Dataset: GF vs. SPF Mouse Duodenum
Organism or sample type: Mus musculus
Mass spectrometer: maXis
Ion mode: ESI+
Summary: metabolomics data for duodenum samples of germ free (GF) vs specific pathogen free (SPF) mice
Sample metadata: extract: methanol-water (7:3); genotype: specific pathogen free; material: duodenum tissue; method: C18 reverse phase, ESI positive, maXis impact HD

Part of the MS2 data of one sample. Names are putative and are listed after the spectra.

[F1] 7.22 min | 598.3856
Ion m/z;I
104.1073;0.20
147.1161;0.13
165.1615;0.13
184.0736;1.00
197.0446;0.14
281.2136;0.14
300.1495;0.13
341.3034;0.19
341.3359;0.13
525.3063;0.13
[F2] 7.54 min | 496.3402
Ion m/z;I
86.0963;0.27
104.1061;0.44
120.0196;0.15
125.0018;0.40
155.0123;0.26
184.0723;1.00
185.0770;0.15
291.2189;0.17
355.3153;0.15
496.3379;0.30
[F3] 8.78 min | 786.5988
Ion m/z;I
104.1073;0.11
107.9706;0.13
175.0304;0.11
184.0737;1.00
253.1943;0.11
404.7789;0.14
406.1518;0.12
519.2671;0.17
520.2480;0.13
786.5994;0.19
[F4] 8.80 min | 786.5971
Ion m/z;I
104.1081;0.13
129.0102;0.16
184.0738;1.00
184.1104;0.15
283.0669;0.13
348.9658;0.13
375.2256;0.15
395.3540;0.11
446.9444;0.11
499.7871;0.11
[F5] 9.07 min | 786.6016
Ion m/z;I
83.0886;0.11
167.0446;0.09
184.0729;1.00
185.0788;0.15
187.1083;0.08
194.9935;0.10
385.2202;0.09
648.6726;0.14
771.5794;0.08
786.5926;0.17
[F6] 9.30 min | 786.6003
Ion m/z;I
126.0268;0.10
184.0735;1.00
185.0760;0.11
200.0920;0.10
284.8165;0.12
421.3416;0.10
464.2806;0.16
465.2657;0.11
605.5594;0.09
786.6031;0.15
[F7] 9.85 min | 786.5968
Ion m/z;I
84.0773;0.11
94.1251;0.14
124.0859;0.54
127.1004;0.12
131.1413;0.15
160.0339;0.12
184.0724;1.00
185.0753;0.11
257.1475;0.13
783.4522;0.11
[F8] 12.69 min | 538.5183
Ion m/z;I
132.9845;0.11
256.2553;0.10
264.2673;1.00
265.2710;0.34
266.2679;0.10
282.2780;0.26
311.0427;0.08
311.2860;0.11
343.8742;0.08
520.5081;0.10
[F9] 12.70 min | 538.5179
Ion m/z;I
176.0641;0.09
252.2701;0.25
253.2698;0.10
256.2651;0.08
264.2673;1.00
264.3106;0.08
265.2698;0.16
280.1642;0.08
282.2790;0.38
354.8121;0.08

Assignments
F1 (598.3856): lysophosphatidylcholine; LPC 24:5; C32H56NO7P; [M+H]+.
Peaks: 104.1073: C5H14NO+; 147.1161: C11H15+; 184.0736: C5H15NO4P+; 281.2136: C20H27N+•; 341.3034: C21H41O3+
F2 (496.3402): Ion formula C24H51NO7P+; adduct and structure open. Likely class: Glycerophospholipids.
Peaks: 86.0963: C5H12N+; 104.1061: C5H14NO+; 184.0723: C9H12O4+•; 496.3379: C24H51NO7P+ (precursor)
F3 (786.5988): Lipid: PC 36:2 (C44H84NO8P, [M+H]+).
Peaks: 104.1073: C5H14NO+; 184.0737: C5H15NO4P+; 253.1943: C19H25+; 786.5994: C44H85NO8P+ (precursor)
F4 (786.5971): Level 3: PC 36:2 | C44H84NO8P | [M+H]+.
Peaks: 184.0738: C5H15NO4P+; 184.1104: C6H19NO3P+; 395.3540: C28H45N+•
F5 (786.6016): phosphatidylcholine; PC 36:2; C44H84NO8P; [M+H]+.
Peaks: 184.0729: C5H15NO4P+; 786.5926: C44H85NO8P+ (precursor)
F6 (786.6003): Fragments are those of a phosphatidylcholine. Mass fits PC 36:2, C44H84NO8P, as [M+H]+.
Peaks: 184.0735: C5H15NO4P+; 200.0920: C9H14NO4+; 786.6031: C44H85NO8P+ (precursor)
F7 (786.5968): [M+H]+ of PC 36:2, C44H84NO8P (rule-based lipid annotation).
Peaks: 184.0724: C5H15NO4P+
F8 (538.5183): Lipid: Cer 18:1;O2/16:0 (C34H67NO3, [M+H]+). Double-bond positions are not determined.
Peaks: 264.2673: C18H34N+; 282.2780: C18H36NO+; 520.5081: C34H66NO2+ loss of H2O
F9 (538.5179): ceramide; Cer 18:1;O2/16:0; C34H67NO3; [M+H]+.
Peaks: 264.2673: C18H34N+; 282.2790: C18H36NO+
